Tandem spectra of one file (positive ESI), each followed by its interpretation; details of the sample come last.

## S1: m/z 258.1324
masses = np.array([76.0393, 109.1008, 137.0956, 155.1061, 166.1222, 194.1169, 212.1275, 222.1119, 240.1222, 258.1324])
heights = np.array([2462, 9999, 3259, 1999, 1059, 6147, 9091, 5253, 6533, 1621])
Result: Ion C12H20NO5+, likely [M+H]+ of C12H19NO5; structure open. tR 1.7 min.
Assigned peaks: 76.0393 C2H6NO2+; 109.1008 C8H13+; 137.0956 C9H13O+; 155.1061 C9H15O2+; 166.1222 C10H16NO+; 194.1169 C11H16NO2+; 212.1275 C11H18NO3+; 222.1119 C12H16NO3+; 240.1222 C12H18NO4+; 258.1324 precursor

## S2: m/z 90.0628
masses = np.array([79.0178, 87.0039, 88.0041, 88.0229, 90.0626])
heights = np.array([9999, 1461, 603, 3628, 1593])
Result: No annotation. tR 1.4 min.

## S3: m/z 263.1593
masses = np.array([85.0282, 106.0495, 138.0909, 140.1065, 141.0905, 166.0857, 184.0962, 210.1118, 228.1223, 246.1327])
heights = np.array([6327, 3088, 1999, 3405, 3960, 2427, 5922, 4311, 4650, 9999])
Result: Composition C11H23N2O5+; not identified further. Class: Carboxylic acids and derivatives. tR 2.0 min.
Assigned peaks: 85.0282 C4H5O2+; 106.0495 C3H8NO3+; 138.0909 C8H12NO+; 140.1065 C8H14NO+; 141.0905 C8H13O2+; 166.0857 C9H12NO2+; 184.0962 C9H14NO3+; 210.1118 C11H16NO3+; 228.1223 C11H18NO4+; 246.1327 C11H20NO5+

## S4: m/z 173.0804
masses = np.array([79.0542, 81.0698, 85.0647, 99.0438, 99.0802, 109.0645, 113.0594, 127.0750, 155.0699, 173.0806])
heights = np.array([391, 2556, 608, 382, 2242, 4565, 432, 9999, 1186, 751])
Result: Composition C8H13O4+; not identified further. tR 1.7 min.
Assigned peaks: 81.0698 C6H9+; 85.0647 C5H9O+; 99.0802 C6H11O+; 109.0645 C7H9O+; 113.0594 C6H9O2+; 127.0750 C7H11O2+; 155.0699 C8H11O3+; 173.0806 precursor

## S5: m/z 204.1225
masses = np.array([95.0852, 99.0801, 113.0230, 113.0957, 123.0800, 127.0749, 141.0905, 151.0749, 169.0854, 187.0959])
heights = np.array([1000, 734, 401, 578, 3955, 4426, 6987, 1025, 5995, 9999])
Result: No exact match. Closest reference: gamma-Octanolactone, CCCCC1CCC(=O)O1 ([M+NH4]+ 160.1332), shifted by +43.9898 (+CO2). That gives C9H14O4 ([M+NH4]+). Likely change: a carboxyl group added. The link is tentative. tR 2.1 min.
Assigned peaks: 127.0749 C7H11O2+; 141.0905 C8H13O2+; 151.0749 C9H11O2+; 169.0854 C9H13O3+; 187.0959 C9H15O4+

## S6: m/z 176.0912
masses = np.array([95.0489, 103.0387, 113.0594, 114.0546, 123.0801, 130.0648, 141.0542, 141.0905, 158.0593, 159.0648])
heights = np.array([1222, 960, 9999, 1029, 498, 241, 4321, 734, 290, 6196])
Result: Ion C7H14NO4+, likely [M+NH4]+ of C7H10O4; structure open. tR 1.1 min.
Assigned peaks: 95.0489 C6H7O+; 103.0387 C4H7O3+; 113.0594 C6H9O2+; 141.0542 C7H9O3+; 159.0648 C7H11O4+

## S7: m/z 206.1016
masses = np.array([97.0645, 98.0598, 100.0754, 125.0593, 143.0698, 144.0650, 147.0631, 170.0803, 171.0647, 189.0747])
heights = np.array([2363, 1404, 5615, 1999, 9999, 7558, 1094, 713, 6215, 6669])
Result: Composition C8H16NO5+; not identified further. tR 0.9 min.
Assigned peaks: 97.0645 C6H9O+; 125.0593 C7H9O2+; 143.0698 C7H11O3+; 170.0803 C8H12NO3+; 171.0647 C8H11O4+; 189.0747 C8H13O5+

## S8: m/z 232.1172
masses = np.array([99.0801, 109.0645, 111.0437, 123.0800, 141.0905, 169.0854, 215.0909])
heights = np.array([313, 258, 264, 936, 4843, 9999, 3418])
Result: Composition C10H18NO5+; not identified further. tR 1.4 min.
Assigned peaks: 123.0800 C8H11O+; 141.0905 C8H13O2+; 169.0854 C9H13O3+; 215.0909 C10H15O5+

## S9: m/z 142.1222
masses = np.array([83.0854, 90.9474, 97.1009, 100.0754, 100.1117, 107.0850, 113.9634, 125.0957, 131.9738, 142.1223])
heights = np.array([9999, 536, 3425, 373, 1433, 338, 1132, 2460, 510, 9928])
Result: Composition C8H16NO+; not identified further. tR 1.8 min.
Assigned peaks: 83.0854 C6H11+; 97.1009 C7H13+; 100.1117 C6H14N+; 125.0957 C8H13O+; 142.1223 precursor

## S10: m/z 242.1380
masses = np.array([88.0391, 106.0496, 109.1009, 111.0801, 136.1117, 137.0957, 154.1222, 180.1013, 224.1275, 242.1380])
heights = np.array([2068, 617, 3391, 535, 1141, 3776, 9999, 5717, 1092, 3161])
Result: Composition C12H20NO4+; not identified further. tR 2.2 min.
Assigned peaks: 88.0391 C3H6NO2+; 106.0496 C3H8NO3+; 109.1009 C8H13+; 111.0801 C7H11O+; 136.1117 C9H14N+; 137.0957 C9H13O+; 154.1222 C9H16NO+; 180.1013 C10H14NO2+; 224.1275 C12H18NO3+; 242.1380 precursor

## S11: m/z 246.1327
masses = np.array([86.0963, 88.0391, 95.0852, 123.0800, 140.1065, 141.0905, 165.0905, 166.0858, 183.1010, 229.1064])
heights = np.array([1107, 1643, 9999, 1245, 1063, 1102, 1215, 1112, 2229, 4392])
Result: Composition C11H20NO5+; not identified further. tR 1.8 min.
Assigned peaks: 95.0852 C7H11+; 123.0800 C8H11O+; 141.0905 C8H13O2+; 165.0905 C10H13O2+; 166.0858 C9H12NO2+; 183.1010 C10H15O3+; 229.1064 C11H17O5+

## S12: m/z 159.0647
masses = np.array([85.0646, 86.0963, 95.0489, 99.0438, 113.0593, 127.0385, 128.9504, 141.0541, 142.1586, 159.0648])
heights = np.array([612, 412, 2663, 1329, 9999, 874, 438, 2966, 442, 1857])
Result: Composition C7H11O4+; not identified further. tR 0.7 min.
Assigned peaks: 85.0646 C5H9O+; 95.0489 C6H7O+; 99.0438 C5H7O2+; 113.0593 C6H9O2+; 127.0385 C6H7O3+; 141.0541 C7H9O3+; 159.0648 precursor

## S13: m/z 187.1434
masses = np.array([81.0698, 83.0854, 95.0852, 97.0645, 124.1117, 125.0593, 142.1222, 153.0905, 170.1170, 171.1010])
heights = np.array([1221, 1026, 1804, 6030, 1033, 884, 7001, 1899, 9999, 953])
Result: Composition C9H19N2O2+; not identified further. tR 0.7 min.
Assigned peaks: 81.0698 C6H9+; 83.0854 C6H11+; 95.0852 C7H11+; 97.0645 C6H9O+; 124.1117 C8H14N+; 142.1222 C8H16NO+; 170.1170 C9H16NO2+

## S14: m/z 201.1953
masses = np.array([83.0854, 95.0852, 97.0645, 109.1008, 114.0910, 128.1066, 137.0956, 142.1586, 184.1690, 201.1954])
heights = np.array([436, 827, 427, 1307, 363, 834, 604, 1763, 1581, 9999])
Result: Ion C11H25N2O+, likely [M+H]+ of C11H24N2O; structure open. tR 1.4 min.
Assigned peaks: 83.0854 C6H11+; 95.0852 C7H11+; 97.0645 C6H9O+; 109.1008 C8H13+; 114.0910 C6H12NO+; 128.1066 C7H14NO+; 142.1586 C9H20N+; 184.1690 C11H22NO+; 201.1954 precursor

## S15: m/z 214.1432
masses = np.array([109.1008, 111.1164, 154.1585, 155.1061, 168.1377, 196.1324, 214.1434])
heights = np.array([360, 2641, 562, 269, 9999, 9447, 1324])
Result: Ion C11H20NO3+, likely [M+H]+ of C11H19NO3; structure open. tR 1.8 min.
Possible structures for C11H19NO3 [M+H]+ (probability): CNC(=O)C1CCC(C)(C(=O)O)C1(C)C (0.10); CNC(=O)C1(C)CCC(C(=O)O)C1(C)C (0.04); none of these (0.86)
Assigned peaks: 111.1164 C8H15+; 168.1377 C10H18NO+; 196.1324 C11H18NO2+; 214.1434 precursor

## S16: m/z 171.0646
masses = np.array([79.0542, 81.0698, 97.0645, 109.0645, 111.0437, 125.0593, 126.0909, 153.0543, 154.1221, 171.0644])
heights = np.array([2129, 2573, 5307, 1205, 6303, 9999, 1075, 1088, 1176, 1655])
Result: Composition C8H11O4+; not identified further. tR 0.8 min.
Assigned peaks: 79.0542 C6H7+; 81.0698 C6H9+; 97.0645 C6H9O+; 109.0645 C7H9O+; 111.0437 C6H7O2+; 125.0593 C7H9O2+; 153.0543 C8H9O3+; 171.0644 precursor

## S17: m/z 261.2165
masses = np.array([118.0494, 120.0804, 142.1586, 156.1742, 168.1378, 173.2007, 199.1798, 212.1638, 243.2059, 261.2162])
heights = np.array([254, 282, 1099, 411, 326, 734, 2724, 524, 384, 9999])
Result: Ion C13H29N2O3+, likely [M+H]+ of C13H28N2O3; structure open. tR 1.8 min.
Assigned peaks: 118.0494 C4H8NO3+; 120.0804 C8H10N+; 142.1586 C9H20N+; 156.1742 C10H22N+; 168.1378 C10H18NO+; 173.2007 C10H25N2+; 199.1798 C11H23N2O+; 212.1638 C12H22NO2+; 243.2059 C13H27N2O2+; 261.2162 precursor

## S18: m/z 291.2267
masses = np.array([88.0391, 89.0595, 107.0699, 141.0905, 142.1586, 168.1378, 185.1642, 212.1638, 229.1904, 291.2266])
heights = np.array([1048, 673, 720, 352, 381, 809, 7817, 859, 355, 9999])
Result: Ion C14H31N2O4+, likely [M+H]+ of C14H30N2O4; structure open. Class: Carboxylic acids and derivatives. tR 1.9 min.
Assigned peaks: 88.0391 C3H6NO2+; 107.0699 C4H11O3+; 141.0905 C8H13O2+; 142.1586 C9H20N+; 185.1642 C10H21N2O+; 212.1638 C12H22NO2+; 229.1904 C12H25N2O2+; 291.2266 precursor

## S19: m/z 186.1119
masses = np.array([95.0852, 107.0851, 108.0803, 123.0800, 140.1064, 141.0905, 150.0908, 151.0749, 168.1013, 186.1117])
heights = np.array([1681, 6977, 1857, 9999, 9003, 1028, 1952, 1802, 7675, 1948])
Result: Ion C9H16NO3+, likely [M+H]+ of C9H15NO3; structure open. tR 1.5 min.
Assigned peaks: 95.0852 C7H11+; 107.0851 C8H11+; 108.0803 C7H10N+; 123.0800 C8H11O+; 140.1064 C8H14NO+; 141.0905 C8H13O2+; 150.0908 C9H12NO+; 151.0749 C9H11O2+; 168.1013 C9H14NO2+; 186.1117 precursor

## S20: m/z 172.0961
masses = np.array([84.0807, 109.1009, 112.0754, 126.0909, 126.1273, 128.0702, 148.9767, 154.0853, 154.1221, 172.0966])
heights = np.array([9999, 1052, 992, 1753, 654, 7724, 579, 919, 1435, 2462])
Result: Ion C8H14NO3+, likely [M+H]+ of C8H13NO3; structure open. tR 1.4 min.
Assigned peaks: 84.0807 C5H10N+; 112.0754 C6H10NO+; 126.0909 C7H12NO+; 128.0702 C6H10NO2+; 154.0853 C8H12NO2+; 172.0966 precursor

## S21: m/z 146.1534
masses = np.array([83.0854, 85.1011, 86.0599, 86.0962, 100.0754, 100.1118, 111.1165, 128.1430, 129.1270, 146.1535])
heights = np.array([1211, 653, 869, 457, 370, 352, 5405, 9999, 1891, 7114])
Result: Ion C8H20NO+, likely [M+H]+ of C8H19NO; structure open. tR 0.7 min.
Possible structures for C8H19NO [M+H]+ (probability): 8-aminooctan-1-ol, NCCCCCCCCO (0.11); none of these (0.89)
Assigned peaks: 83.0854 C6H11+; 85.1011 C6H13+; 86.0962 C5H12N+; 111.1165 C8H15+; 128.1430 C8H18N+; 129.1270 C8H17O+; 146.1535 precursor

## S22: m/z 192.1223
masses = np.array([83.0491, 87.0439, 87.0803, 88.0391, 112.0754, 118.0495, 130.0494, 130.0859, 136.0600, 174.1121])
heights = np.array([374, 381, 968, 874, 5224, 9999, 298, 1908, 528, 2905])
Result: Ion C8H18NO4+, likely [M+H]+ of C8H17NO4; structure open. Class: Carboxylic acids and derivatives. tR 0.8 min.
Assigned peaks: 87.0803 C5H11O+; 88.0391 C3H6NO2+; 112.0754 C6H10NO+; 118.0495 C4H8NO3+; 130.0859 C6H12NO2+; 136.0600 C4H10NO4+; 174.1121 C8H16NO3+

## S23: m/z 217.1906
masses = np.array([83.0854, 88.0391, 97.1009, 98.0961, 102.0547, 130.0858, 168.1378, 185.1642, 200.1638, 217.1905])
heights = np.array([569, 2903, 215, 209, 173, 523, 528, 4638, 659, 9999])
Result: Composition C11H25N2O2+; not identified further. tR 2.0 min.
Assigned peaks: 83.0854 C6H11+; 88.0391 C3H6NO2+; 97.1009 C7H13+; 98.0961 C6H12N+; 130.0858 C6H12NO2+; 168.1378 C10H18NO+; 185.1642 C10H21N2O+; 200.1638 C11H22NO2+; 217.1905 precursor

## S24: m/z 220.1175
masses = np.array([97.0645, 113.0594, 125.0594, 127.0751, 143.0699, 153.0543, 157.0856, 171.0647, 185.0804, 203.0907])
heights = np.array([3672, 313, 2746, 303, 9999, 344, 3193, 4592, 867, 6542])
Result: Ion C9H18NO5+, likely [M+NH4]+ of C9H14O5; structure open. tR 1.7 min.
Assigned peaks: 97.0645 C6H9O+; 125.0594 C7H9O2+; 143.0699 C7H11O3+; 157.0856 C8H13O3+; 171.0647 C8H11O4+; 185.0804 C9H13O4+; 203.0907 C9H15O5+

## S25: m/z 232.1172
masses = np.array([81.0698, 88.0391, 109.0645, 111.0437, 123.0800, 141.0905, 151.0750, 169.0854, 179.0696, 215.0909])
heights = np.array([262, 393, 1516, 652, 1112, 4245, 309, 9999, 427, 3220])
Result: Composition C10H18NO5+; not identified further. tR 1.1 min.
Assigned peaks: 109.0645 C7H9O+; 111.0437 C6H7O2+; 123.0800 C8H11O+; 141.0905 C8H13O2+; 169.0854 C9H13O3+; 179.0696 C10H11O3+; 215.0909 C10H15O5+

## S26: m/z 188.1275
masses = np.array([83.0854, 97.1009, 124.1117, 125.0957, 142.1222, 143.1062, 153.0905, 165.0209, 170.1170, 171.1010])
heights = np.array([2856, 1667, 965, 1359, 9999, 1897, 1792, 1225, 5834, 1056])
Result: Ion C9H18NO3+, likely [M+H]+ of C9H17NO3; structure open. tR 1.8 min.
Assigned peaks: 83.0854 C6H11+; 97.1009 C7H13+; 124.1117 C8H14N+; 125.0957 C8H13O+; 142.1222 C8H16NO+; 143.1062 C8H15O2+; 153.0905 C9H13O2+; 170.1170 C9H16NO2+; 171.1010 C9H15O3+

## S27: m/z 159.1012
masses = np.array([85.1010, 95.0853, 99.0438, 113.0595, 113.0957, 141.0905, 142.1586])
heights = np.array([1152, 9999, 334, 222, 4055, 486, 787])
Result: Ion C8H15O3+, likely [M+H]+ of C8H14O3; structure open. tR 1.7 min.
Assigned peaks: 85.1010 C6H13+; 95.0853 C7H11+; 113.0957 C7H13O+; 141.0905 C8H13O2+

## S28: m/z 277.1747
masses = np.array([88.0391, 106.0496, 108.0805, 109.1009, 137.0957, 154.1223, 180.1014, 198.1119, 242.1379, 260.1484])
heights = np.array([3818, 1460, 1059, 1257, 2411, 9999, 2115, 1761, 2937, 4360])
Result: Ion C12H25N2O5+, likely [M+NH4]+ of C12H21NO5; structure open. Class: Carboxylic acids and derivatives. tR 2.2 min.
Assigned peaks: 88.0391 C3H6NO2+; 106.0496 C3H8NO3+; 108.0805 C7H10N+; 109.1009 C8H13+; 137.0957 C9H13O+; 154.1223 C9H16NO+; 180.1014 C10H14NO2+; 198.1119 C10H16NO3+; 242.1379 C12H20NO4+; 260.1484 C12H22NO5+

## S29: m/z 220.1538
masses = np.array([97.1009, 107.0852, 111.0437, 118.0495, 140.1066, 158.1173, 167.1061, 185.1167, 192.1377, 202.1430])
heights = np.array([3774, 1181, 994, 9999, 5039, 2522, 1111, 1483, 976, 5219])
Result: Composition C10H22NO4+; not identified further. tR 2.1 min.
Assigned peaks: 97.1009 C7H13+; 107.0852 C8H11+; 111.0437 C6H7O2+; 118.0495 C4H8NO3+; 140.1066 C8H14NO+; 158.1173 C8H16NO2+; 167.1061 C10H15O2+; 185.1167 C10H17O3+; 202.1430 C10H20NO3+

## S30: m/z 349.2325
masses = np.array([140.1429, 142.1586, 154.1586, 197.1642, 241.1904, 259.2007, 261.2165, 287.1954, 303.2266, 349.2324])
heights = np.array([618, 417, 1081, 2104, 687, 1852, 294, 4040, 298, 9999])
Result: Formula only (level 4): C16H32N2O6, [M+H]+. tR 1.9 min.
Assigned peaks: 140.1429 C9H18N+; 142.1586 C9H20N+; 154.1586 C10H20N+; 197.1642 C11H21N2O+; 241.1904 C13H25N2O2+; 259.2007 C13H27N2O3+; 261.2165 C13H29N2O3+; 287.1954 C14H27N2O4+; 303.2266 C15H31N2O4+; 349.2324 precursor

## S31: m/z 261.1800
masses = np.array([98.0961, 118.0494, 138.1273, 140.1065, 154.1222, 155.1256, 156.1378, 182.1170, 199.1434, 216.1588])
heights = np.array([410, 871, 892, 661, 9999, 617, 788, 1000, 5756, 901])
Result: Composition C12H25N2O4+; not identified further. tR 2.2 min.
Assigned peaks: 98.0961 C6H12N+; 118.0494 C4H8NO3+; 138.1273 C9H16N+; 140.1065 C8H14NO+; 154.1222 C9H16NO+; 156.1378 C9H18NO+; 182.1170 C10H16NO2+; 199.1434 C10H19N2O2+; 216.1588 C11H22NO3+

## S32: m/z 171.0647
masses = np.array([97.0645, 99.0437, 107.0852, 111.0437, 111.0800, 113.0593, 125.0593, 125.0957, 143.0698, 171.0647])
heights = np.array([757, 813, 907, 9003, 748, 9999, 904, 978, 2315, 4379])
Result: Composition C8H11O4+; not identified further. tR 1.5 min.
Assigned peaks: 97.0645 C6H9O+; 99.0437 C5H7O2+; 111.0437 C6H7O2+; 113.0593 C6H9O2+; 125.0593 C7H9O2+; 143.0698 C7H11O3+; 171.0647 precursor

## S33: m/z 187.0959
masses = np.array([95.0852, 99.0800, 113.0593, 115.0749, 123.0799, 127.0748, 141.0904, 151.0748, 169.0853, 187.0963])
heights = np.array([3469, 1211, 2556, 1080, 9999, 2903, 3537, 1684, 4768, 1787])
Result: Level 3: related to the [M+H]+ ion of Hydroxyphenyllactic acid, O=C(O)C(O)Cc1ccc(O)cc1, with +H4 (+4.0313 Da). Ion C9H15O4+, neutral C9H14O4. Probably four more hydrogens; the site is not known. Treat the relationship as a lead only. tR 2.1 min.
Assigned peaks: 95.0852 C7H11+; 99.0800 C6H11O+; 113.0593 C6H9O2+; 123.0799 C8H11O+; 127.0748 C7H11O2+; 141.0904 C8H13O2+; 151.0748 C9H11O2+; 169.0853 C9H13O3+; 187.0963 precursor

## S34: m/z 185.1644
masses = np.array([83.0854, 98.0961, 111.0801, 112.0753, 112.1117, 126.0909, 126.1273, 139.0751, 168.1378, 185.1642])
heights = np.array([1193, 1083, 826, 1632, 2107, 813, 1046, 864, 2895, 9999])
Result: Composition C10H21N2O+; not identified further. tR 1.7 min.
Assigned peaks: 83.0854 C6H11+; 98.0961 C6H12N+; 111.0801 C7H11O+; 112.0753 C6H10NO+; 112.1117 C7H14N+; 126.0909 C7H12NO+; 126.1273 C8H16N+; 168.1378 C10H18NO+; 185.1642 precursor

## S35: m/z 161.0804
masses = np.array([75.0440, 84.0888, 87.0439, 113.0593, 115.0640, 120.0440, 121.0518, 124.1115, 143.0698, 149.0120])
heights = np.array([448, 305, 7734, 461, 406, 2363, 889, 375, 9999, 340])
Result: Ion C7H13O4+, likely [M+H]+ of C7H12O4; structure open. tR 1.1 min.
Possible structures for C7H12O4 [M+H]+ (probability): 1,3-dihydroxypropan-2-yl (Z)-but-2-enoate, CC=CC(=O)OC(CO)CO (0.10); 2,3-dihydroxypropyl 2-methylprop-2-enoate, C=C(C)C(=O)OCC(O)CO (0.04); 2,3-dihydroxypropyl but-3-enoate, C=CCC(=O)OCC(O)CO (0.04); none of these (0.82)
Assigned peaks: 75.0440 C3H7O2+; 87.0439 C4H7O2+; 113.0593 C6H9O2+; 143.0698 C7H11O3+

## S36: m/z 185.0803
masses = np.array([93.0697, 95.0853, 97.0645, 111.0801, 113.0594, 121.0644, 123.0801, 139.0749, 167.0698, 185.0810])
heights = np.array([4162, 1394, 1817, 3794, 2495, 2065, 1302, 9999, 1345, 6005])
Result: Level 3: related to the [M+H]+ ion of Hydroxyphenyllactic acid, O=C(O)C(O)Cc1ccc(O)cc1, with +H2 (+2.0157 Da). Likely C9H12O4, observed as [M+H]+. The scaffold is a hypothesis. tR 1.9 min.
Assigned peaks: 93.0697 C7H9+; 95.0853 C7H11+; 97.0645 C6H9O+; 111.0801 C7H11O+; 113.0594 C6H9O2+; 121.0644 C8H9O+; 123.0801 C8H11O+; 139.0749 C8H11O2+; 167.0698 C9H11O3+; 185.0810 precursor

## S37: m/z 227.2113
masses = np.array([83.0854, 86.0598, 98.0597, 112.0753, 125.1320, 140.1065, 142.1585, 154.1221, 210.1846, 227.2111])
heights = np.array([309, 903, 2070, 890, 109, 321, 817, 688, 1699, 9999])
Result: Ion C13H27N2O+, likely [M+H]+ of C13H26N2O; structure open. tR 2.1 min.
Assigned peaks: 83.0854 C6H11+; 86.0598 C4H8NO+; 98.0597 C5H8NO+; 112.0753 C6H10NO+; 125.1320 C9H17+; 140.1065 C8H14NO+; 142.1585 C9H20N+; 154.1221 C9H16NO+; 210.1846 C13H24NO+; 227.2111 precursor

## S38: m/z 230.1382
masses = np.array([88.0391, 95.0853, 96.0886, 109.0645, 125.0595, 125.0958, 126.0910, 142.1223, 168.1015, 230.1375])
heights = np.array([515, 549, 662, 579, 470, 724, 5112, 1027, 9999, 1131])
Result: Ion C11H20NO4+, likely [M+H]+ of C11H19NO4; structure open. tR 1.6 min.
Assigned peaks: 88.0391 C3H6NO2+; 95.0853 C7H11+; 109.0645 C7H9O+; 125.0595 C7H9O2+; 125.0958 C8H13O+; 126.0910 C7H12NO+; 142.1223 C8H16NO+; 168.1015 C9H14NO2+; 230.1375 precursor

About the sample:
Source: Homo sapiens
Mass spectrometer: Q Exactive
Method: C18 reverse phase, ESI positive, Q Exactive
Extract: methanol-water (1:1)
Clinical group: no disease reported
Material: tooth powder
Dataset: phase2 1000 teeth
Keywords: Teeth, Stains
